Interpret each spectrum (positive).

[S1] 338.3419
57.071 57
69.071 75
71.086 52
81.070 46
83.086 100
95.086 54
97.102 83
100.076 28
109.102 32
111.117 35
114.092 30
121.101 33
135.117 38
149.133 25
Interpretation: FA 22:1 amide, C22H43NO, [M+H]+ (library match). Compound class: fatty acid amide. It comes off at 3835 s.
Peak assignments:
m/z 57.071 C4H9+
m/z 69.071 C5H9+
m/z 71.086 C5H11+
m/z 81.070 C6H9+
m/z 83.086 C6H11+
m/z 95.086 C7H11+
m/z 97.102 C7H13+
m/z 100.076 C5H10NO+
m/z 109.102 C8H13+
m/z 111.117 C8H15+
m/z 114.092 C6H12NO+
m/z 121.101 C9H13+
m/z 135.117 C10H15+
m/z 149.133 C11H17+

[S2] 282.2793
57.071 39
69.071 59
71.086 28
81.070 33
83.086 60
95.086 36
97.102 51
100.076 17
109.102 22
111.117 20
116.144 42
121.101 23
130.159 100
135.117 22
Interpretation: Formula only (level 4): C18H35NO, [M+H]+. It comes off at 3835 s.
Peak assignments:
m/z 57.071 C4H9+
m/z 69.071 C5H9+
m/z 71.086 C5H11+
m/z 81.070 C6H9+
m/z 83.086 C6H11+
m/z 95.086 C7H11+
m/z 97.102 C7H13+
m/z 100.076 C5H10NO+
m/z 109.102 C8H13+
m/z 111.117 C8H15+
m/z 116.144 C7H18N+
m/z 121.101 C9H13+
m/z 130.159 C8H20N+
m/z 135.117 C10H15+

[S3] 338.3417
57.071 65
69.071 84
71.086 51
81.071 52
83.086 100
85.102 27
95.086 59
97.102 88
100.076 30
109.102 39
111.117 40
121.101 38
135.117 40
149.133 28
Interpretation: [M+H]+ of FA 22:1 amide, C22H43NO; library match, given at the level the spectrum supports. Belongs to fatty acid amide. It comes off at 3845 s.
Peak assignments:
m/z 57.071 C4H9+
m/z 69.071 C5H9+
m/z 71.086 C5H11+
m/z 81.071 C6H9+
m/z 83.086 C6H11+
m/z 85.102 C6H13+
m/z 95.086 C7H11+
m/z 97.102 C7H13+
m/z 100.076 C5H10NO+
m/z 109.102 C8H13+
m/z 111.117 C8H15+
m/z 121.101 C9H13+
m/z 135.117 C10H15+
m/z 149.133 C11H17+

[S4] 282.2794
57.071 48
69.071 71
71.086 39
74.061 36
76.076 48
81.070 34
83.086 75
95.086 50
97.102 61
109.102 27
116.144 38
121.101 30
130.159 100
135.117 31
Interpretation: Level 4: C18H35NO | [M+H]+. It comes off at 3847 s.
Peak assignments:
m/z 57.071 C4H9+
m/z 69.071 C5H9+
m/z 71.086 C5H11+
m/z 74.061 C3H8NO+
m/z 76.076 C3H10NO+
m/z 81.070 C6H9+
m/z 83.086 C6H11+
m/z 95.086 C7H11+
m/z 97.102 C7H13+
m/z 109.102 C8H13+
m/z 116.144 C7H18N+
m/z 121.101 C9H13+
m/z 130.159 C8H20N+
m/z 135.117 C10H15+

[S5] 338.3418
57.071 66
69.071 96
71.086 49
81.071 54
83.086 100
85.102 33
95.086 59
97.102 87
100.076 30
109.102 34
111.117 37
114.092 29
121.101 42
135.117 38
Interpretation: C22H43NO, seen as [M+H]+: FA 22:1 amide. Double-bond position and branching are not determined. Compound class: fatty acid amide. It comes off at 3856 s.
Peak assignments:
m/z 57.071 C4H9+
m/z 69.071 C5H9+
m/z 71.086 C5H11+
m/z 81.071 C6H9+
m/z 83.086 C6H11+
m/z 85.102 C6H13+
m/z 95.086 C7H11+
m/z 97.102 C7H13+
m/z 100.076 C5H10NO+
m/z 109.102 C8H13+
m/z 111.117 C8H15+
m/z 114.092 C6H12NO+
m/z 121.101 C9H13+
m/z 135.117 C10H15+

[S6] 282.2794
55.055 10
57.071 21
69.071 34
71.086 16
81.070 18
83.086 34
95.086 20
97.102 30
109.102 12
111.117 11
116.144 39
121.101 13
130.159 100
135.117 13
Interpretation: C18H36NO+ fits the precursor and fragments; [M+H]+ of C18H35NO. Structure not assigned. It comes off at 3858 s.
Peak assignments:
m/z 55.055 C4H7+
m/z 57.071 C4H9+
m/z 69.071 C5H9+
m/z 71.086 C5H11+
m/z 81.070 C6H9+
m/z 83.086 C6H11+
m/z 95.086 C7H11+
m/z 97.102 C7H13+
m/z 109.102 C8H13+
m/z 111.117 C8H15+
m/z 116.144 C7H18N+
m/z 121.101 C9H13+
m/z 130.159 C8H20N+
m/z 135.117 C10H15+

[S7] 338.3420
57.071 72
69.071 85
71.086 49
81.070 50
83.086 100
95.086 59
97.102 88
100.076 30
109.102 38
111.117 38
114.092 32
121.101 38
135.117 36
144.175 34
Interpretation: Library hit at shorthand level: FA 22:1 amide | C22H43NO | [M+H]+. Belongs to fatty acid amide. It comes off at 3867 s.
Peak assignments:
m/z 57.071 C4H9+
m/z 69.071 C5H9+
m/z 71.086 C5H11+
m/z 81.070 C6H9+
m/z 83.086 C6H11+
m/z 95.086 C7H11+
m/z 97.102 C7H13+
m/z 100.076 C5H10NO+
m/z 109.102 C8H13+
m/z 111.117 C8H15+
m/z 114.092 C6H12NO+
m/z 121.101 C9H13+
m/z 135.117 C10H15+

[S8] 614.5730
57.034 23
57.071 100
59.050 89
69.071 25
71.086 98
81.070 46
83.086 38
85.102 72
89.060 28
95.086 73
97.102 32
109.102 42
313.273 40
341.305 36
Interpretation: Level 3: DG 16:0_18:0 | C37H72O5 | [M+NH4]+. It comes off at 3877 s.
Peak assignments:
m/z 57.034 C3H5O+
m/z 57.071 C4H9+
m/z 59.050 C3H7O+
m/z 69.071 C5H9+
m/z 71.086 C5H11+
m/z 81.070 C6H9+
m/z 83.086 C6H11+
m/z 85.102 C6H13+
m/z 95.086 C7H11+
m/z 97.102 C7H13+
m/z 109.102 C8H13+

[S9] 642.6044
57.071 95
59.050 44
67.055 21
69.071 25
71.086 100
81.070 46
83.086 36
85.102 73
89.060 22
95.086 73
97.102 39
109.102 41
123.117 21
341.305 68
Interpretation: Lipid: DG 18:0_18:0 (C39H76O5, [M+NH4]+). The spectrum gives chain length, not branching or attachment site. It comes off at 3877 s.
Peak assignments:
m/z 57.071 C4H9+
m/z 59.050 C3H7O+
m/z 67.055 C5H7+
m/z 69.071 C5H9+
m/z 71.086 C5H11+
m/z 81.070 C6H9+
m/z 83.086 C6H11+
m/z 85.102 C6H13+
m/z 95.086 C7H11+
m/z 97.102 C7H13+
m/z 109.102 C8H13+
m/z 123.117 C9H15+

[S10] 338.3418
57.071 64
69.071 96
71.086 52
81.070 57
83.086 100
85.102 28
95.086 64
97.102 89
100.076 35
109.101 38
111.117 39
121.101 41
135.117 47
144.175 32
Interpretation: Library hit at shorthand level: FA 22:1 amide | C22H43NO | [M+H]+. Double-bond position and branching are not determined. Class: fatty acid amide. It comes off at 3878 s.
Peak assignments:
m/z 57.071 C4H9+
m/z 69.071 C5H9+
m/z 71.086 C5H11+
m/z 81.070 C6H9+
m/z 83.086 C6H11+
m/z 85.102 C6H13+
m/z 95.086 C7H11+
m/z 97.102 C7H13+
m/z 100.076 C5H10NO+
m/z 109.101 C8H13+
m/z 111.117 C8H15+
m/z 121.101 C9H13+
m/z 135.117 C10H15+

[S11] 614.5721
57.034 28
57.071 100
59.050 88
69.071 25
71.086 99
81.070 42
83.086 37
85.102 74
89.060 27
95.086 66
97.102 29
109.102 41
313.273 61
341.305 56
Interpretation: diacylglycerol; DG 16:0_18:0; C37H72O5; [M+NH4]+. Branching and the place of the chain on the backbone are not determined. It comes off at 3888 s.
Peak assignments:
m/z 57.034 C3H5O+
m/z 57.071 C4H9+
m/z 59.050 C3H7O+
m/z 69.071 C5H9+
m/z 71.086 C5H11+
m/z 81.070 C6H9+
m/z 83.086 C6H11+
m/z 85.102 C6H13+
m/z 95.086 C7H11+
m/z 97.102 C7H13+
m/z 109.102 C8H13+

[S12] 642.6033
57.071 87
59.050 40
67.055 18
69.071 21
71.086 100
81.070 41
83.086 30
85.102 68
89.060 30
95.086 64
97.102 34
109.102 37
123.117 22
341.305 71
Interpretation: diacylglycerol; DG 18:0_18:0; C39H76O5; [M+NH4]+. The spectrum gives chain length, not branching or attachment site. It comes off at 3911 s.
Peak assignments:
m/z 57.071 C4H9+
m/z 59.050 C3H7O+
m/z 67.055 C5H7+
m/z 69.071 C5H9+
m/z 71.086 C5H11+
m/z 81.070 C6H9+
m/z 83.086 C6H11+
m/z 85.102 C6H13+
m/z 95.086 C7H11+
m/z 97.102 C7H13+
m/z 109.102 C8H13+
m/z 123.117 C9H15+

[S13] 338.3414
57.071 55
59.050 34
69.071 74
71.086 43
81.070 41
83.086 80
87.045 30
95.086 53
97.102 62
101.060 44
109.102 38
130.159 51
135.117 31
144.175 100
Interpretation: Level 4: C22H43NO | [M+H]+. It comes off at 3933 s.
Peak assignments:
m/z 57.071 C4H9+
m/z 59.050 C3H7O+
m/z 69.071 C5H9+
m/z 71.086 C5H11+
m/z 81.070 C6H9+
m/z 83.086 C6H11+
m/z 95.086 C7H11+
m/z 97.102 C7H13+
m/z 109.102 C8H13+
m/z 130.159 C8H20N+
m/z 135.117 C10H15+
m/z 144.175 C9H22N+

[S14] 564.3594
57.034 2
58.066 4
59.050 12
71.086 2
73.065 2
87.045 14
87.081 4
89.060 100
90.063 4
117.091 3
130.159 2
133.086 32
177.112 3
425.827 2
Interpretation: Formula C24H50O13, ion [M+NH4]+. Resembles dodecaethylene glycol (O(CCOCCOCCOCCOCCOCCO)CCOCCOCCOCCOCCOCCO) but not peak for peak; possibly an isomer. (Organic oxygen compounds / Organooxygen compounds). It comes off at 4078 s.
Peak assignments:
m/z 73.065 C4H9O+
m/z 87.045 C4H7O2+
m/z 89.060 C4H9O2+
m/z 117.091 C6H13O2+
m/z 133.086 C6H13O3+
m/z 177.112 C8H17O4+

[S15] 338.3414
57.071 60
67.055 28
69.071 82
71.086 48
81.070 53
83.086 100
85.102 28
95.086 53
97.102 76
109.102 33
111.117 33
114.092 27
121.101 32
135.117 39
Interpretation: [M+H]+ of FA 22:1 amide, C22H43NO; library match, given at the level the spectrum supports. Double-bond position and branching are not determined. Class: fatty acid amide. It comes off at 4128 s.
Peak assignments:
m/z 57.071 C4H9+
m/z 67.055 C5H7+
m/z 69.071 C5H9+
m/z 71.086 C5H11+
m/z 81.070 C6H9+
m/z 83.086 C6H11+
m/z 85.102 C6H13+
m/z 95.086 C7H11+
m/z 97.102 C7H13+
m/z 109.102 C8H13+
m/z 111.117 C8H15+
m/z 114.092 C6H12NO+
m/z 121.101 C9H13+
m/z 135.117 C10H15+

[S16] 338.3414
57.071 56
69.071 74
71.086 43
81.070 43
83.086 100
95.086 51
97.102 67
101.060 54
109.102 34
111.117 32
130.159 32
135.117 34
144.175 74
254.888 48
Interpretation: [M+H]+ of C22H43NO. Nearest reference: FA 22:1 amide; the fit is partial. (fatty acid amide). It comes off at 4186 s.
Peak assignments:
m/z 57.071 C4H9+
m/z 69.071 C5H9+
m/z 71.086 C5H11+
m/z 81.070 C6H9+
m/z 83.086 C6H11+
m/z 95.086 C7H11+
m/z 97.102 C7H13+
m/z 109.102 C8H13+
m/z 111.117 C8H15+
m/z 135.117 C10H15+

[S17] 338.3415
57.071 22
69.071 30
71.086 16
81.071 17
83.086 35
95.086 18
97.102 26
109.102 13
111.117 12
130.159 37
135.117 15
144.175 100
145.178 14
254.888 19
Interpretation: Level 4: C22H43NO | [M+H]+. It comes off at 4229 s.
Peak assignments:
m/z 57.071 C4H9+
m/z 69.071 C5H9+
m/z 71.086 C5H11+
m/z 81.071 C6H9+
m/z 83.086 C6H11+
m/z 95.086 C7H11+
m/z 97.102 C7H13+
m/z 109.102 C8H13+
m/z 111.117 C8H15+
m/z 130.159 C8H20N+
m/z 135.117 C10H15+
m/z 144.175 C9H22N+

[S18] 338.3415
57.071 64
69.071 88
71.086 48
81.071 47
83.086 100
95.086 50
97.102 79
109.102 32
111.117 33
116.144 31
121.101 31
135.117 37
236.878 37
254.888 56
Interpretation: [M+H]+ of C22H43NO. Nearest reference: FA 22:1 amide; the fit is partial. The chain is known only by its carbons and double bonds. (fatty acid amide). It comes off at 4449 s.
Peak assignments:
m/z 57.071 C4H9+
m/z 69.071 C5H9+
m/z 71.086 C5H11+
m/z 81.071 C6H9+
m/z 83.086 C6H11+
m/z 95.086 C7H11+
m/z 97.102 C7H13+
m/z 109.102 C8H13+
m/z 111.117 C8H15+
m/z 121.101 C9H13+
m/z 135.117 C10H15+

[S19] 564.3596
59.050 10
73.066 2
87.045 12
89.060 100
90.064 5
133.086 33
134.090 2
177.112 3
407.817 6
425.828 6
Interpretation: [M+NH4]+ of C24H50O13. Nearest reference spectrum dodecaethylene glycol, OCCOCCOCCOCCOCCOCCOCCOCCOCCOCCOCCOCCO; the fit is partial, so an isomer is as likely. (Organooxygen compounds). It comes off at 4547 s.
Peak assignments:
m/z 73.066 C4H9O+
m/z 87.045 C4H7O2+
m/z 89.060 C4H9O2+
m/z 133.086 C6H13O3+
m/z 177.112 C8H17O4+

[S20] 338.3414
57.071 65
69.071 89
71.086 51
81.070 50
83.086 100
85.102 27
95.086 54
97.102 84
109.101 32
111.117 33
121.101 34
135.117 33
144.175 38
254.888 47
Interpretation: C22H43NO, [M+H]+: FA 22:1 amide or an isomer (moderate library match). (fatty acid amide). It comes off at 4552 s.
Peak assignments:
m/z 57.071 C4H9+
m/z 69.071 C5H9+
m/z 71.086 C5H11+
m/z 81.070 C6H9+
m/z 83.086 C6H11+
m/z 85.102 C6H13+
m/z 95.086 C7H11+
m/z 97.102 C7H13+
m/z 109.101 C8H13+
m/z 111.117 C8H15+
m/z 121.101 C9H13+
m/z 135.117 C10H15+

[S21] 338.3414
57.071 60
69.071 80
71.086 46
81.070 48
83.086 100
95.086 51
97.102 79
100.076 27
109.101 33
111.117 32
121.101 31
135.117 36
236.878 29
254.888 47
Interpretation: C22H43NO, seen as [M+H]+: FA 22:1 amide. Double-bond position and branching are not determined. Compound class: fatty acid amide. It comes off at 4700 s.
Peak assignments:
m/z 57.071 C4H9+
m/z 69.071 C5H9+
m/z 71.086 C5H11+
m/z 81.070 C6H9+
m/z 83.086 C6H11+
m/z 95.086 C7H11+
m/z 97.102 C7H13+
m/z 100.076 C5H10NO+
m/z 109.101 C8H13+
m/z 111.117 C8H15+
m/z 121.101 C9H13+
m/z 135.117 C10H15+

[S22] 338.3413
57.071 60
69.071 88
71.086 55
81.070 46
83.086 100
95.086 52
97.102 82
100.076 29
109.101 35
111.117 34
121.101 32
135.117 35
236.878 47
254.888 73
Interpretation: [M+H]+ of C22H43NO. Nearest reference: FA 22:1 amide; the fit is partial. (fatty acid amide). It comes off at 4721 s.
Peak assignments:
m/z 57.071 C4H9+
m/z 69.071 C5H9+
m/z 71.086 C5H11+
m/z 81.070 C6H9+
m/z 83.086 C6H11+
m/z 95.086 C7H11+
m/z 97.102 C7H13+
m/z 100.076 C5H10NO+
m/z 109.101 C8H13+
m/z 111.117 C8H15+
m/z 121.101 C9H13+
m/z 135.117 C10H15+

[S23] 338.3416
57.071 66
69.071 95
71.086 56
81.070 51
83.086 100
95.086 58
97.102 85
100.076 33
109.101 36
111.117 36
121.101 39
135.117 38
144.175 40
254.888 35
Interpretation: FA 22:1 amide, C22H43NO, [M+H]+ (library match). The chain is known only by its carbons and double bonds. (fatty acid amide). It comes off at 4775 s.
Peak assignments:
m/z 57.071 C4H9+
m/z 69.071 C5H9+
m/z 71.086 C5H11+
m/z 81.070 C6H9+
m/z 83.086 C6H11+
m/z 95.086 C7H11+
m/z 97.102 C7H13+
m/z 100.076 C5H10NO+
m/z 109.101 C8H13+
m/z 111.117 C8H15+
m/z 121.101 C9H13+
m/z 135.117 C10H15+

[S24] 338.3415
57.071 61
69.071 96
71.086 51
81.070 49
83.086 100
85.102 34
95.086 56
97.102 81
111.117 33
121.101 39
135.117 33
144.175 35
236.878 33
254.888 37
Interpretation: C22H43NO, seen as [M+H]+: FA 22:1 amide. Belongs to fatty acid amide. It comes off at 4786 s.
Peak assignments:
m/z 57.071 C4H9+
m/z 69.071 C5H9+
m/z 71.086 C5H11+
m/z 81.070 C6H9+
m/z 83.086 C6H11+
m/z 85.102 C6H13+
m/z 95.086 C7H11+
m/z 97.102 C7H13+
m/z 111.117 C8H15+
m/z 121.101 C9H13+
m/z 135.117 C10H15+

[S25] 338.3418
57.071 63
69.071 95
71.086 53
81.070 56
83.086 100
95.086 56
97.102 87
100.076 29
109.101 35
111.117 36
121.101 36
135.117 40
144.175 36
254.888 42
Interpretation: FA 22:1 amide, C22H43NO, [M+H]+ (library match). Double-bond position and branching are not determined. Compound class: fatty acid amide. It comes off at 4818 s.
Peak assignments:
m/z 57.071 C4H9+
m/z 69.071 C5H9+
m/z 71.086 C5H11+
m/z 81.070 C6H9+
m/z 83.086 C6H11+
m/z 95.086 C7H11+
m/z 97.102 C7H13+
m/z 100.076 C5H10NO+
m/z 109.101 C8H13+
m/z 111.117 C8H15+
m/z 121.101 C9H13+
m/z 135.117 C10H15+

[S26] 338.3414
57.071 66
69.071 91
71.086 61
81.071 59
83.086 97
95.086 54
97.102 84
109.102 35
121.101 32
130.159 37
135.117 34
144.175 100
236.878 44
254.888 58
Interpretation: Level 4: C22H43NO | [M+H]+. It comes off at 4840 s.
Peak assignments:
m/z 57.071 C4H9+
m/z 69.071 C5H9+
m/z 71.086 C5H11+
m/z 81.071 C6H9+
m/z 83.086 C6H11+
m/z 95.086 C7H11+
m/z 97.102 C7H13+
m/z 109.102 C8H13+
m/z 121.101 C9H13+
m/z 130.159 C8H20N+
m/z 135.117 C10H15+
m/z 144.175 C9H22N+

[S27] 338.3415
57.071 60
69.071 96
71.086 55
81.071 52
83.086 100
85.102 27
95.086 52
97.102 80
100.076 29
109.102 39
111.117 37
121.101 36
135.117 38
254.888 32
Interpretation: [M+H]+ of FA 22:1 amide, C22H43NO; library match, given at the level the spectrum supports. Double-bond position and branching are not determined. Belongs to fatty acid amide. It comes off at 4872 s.
Peak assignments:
m/z 57.071 C4H9+
m/z 69.071 C5H9+
m/z 71.086 C5H11+
m/z 81.071 C6H9+
m/z 83.086 C6H11+
m/z 85.102 C6H13+
m/z 95.086 C7H11+
m/z 97.102 C7H13+
m/z 100.076 C5H10NO+
m/z 109.102 C8H13+
m/z 111.117 C8H15+
m/z 121.101 C9H13+
m/z 135.117 C10H15+

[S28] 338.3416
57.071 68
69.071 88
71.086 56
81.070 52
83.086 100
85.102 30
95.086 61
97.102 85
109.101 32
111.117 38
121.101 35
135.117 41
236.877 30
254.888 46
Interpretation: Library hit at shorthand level: FA 22:1 amide | C22H43NO | [M+H]+. Double-bond position and branching are not determined. Class: fatty acid amide. It comes off at 4894 s.
Peak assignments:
m/z 57.071 C4H9+
m/z 69.071 C5H9+
m/z 71.086 C5H11+
m/z 81.070 C6H9+
m/z 83.086 C6H11+
m/z 85.102 C6H13+
m/z 95.086 C7H11+
m/z 97.102 C7H13+
m/z 109.101 C8H13+
m/z 111.117 C8H15+
m/z 121.101 C9H13+
m/z 135.117 C10H15+

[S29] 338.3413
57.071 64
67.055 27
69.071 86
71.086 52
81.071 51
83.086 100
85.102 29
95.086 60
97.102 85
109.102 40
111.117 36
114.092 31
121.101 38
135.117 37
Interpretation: FA 22:1 amide, C22H43NO, [M+H]+ (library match). Belongs to fatty acid amide. It comes off at 4937 s.
Peak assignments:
m/z 57.071 C4H9+
m/z 67.055 C5H7+
m/z 69.071 C5H9+
m/z 71.086 C5H11+
m/z 81.071 C6H9+
m/z 83.086 C6H11+
m/z 85.102 C6H13+
m/z 95.086 C7H11+
m/z 97.102 C7H13+
m/z 109.102 C8H13+
m/z 111.117 C8H15+
m/z 114.092 C6H12NO+
m/z 121.101 C9H13+
m/z 135.117 C10H15+

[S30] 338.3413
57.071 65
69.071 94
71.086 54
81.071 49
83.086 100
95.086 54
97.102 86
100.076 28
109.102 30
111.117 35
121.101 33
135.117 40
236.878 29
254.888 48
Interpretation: C22H43NO, seen as [M+H]+: FA 22:1 amide. The chain is known only by its carbons and double bonds. Compound class: fatty acid amide. It comes off at 4958 s.
Peak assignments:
m/z 57.071 C4H9+
m/z 69.071 C5H9+
m/z 71.086 C5H11+
m/z 81.071 C6H9+
m/z 83.086 C6H11+
m/z 95.086 C7H11+
m/z 97.102 C7H13+
m/z 100.076 C5H10NO+
m/z 109.102 C8H13+
m/z 111.117 C8H15+
m/z 121.101 C9H13+
m/z 135.117 C10H15+

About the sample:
Organism: Theonella swinhoei
MS platform: Q Exactive
Study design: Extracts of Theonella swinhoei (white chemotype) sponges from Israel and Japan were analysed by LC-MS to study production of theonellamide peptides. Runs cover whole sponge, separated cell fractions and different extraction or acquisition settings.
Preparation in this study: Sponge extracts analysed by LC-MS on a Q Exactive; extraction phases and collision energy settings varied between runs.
Data set: Theonella swinhoei (white chemotype)
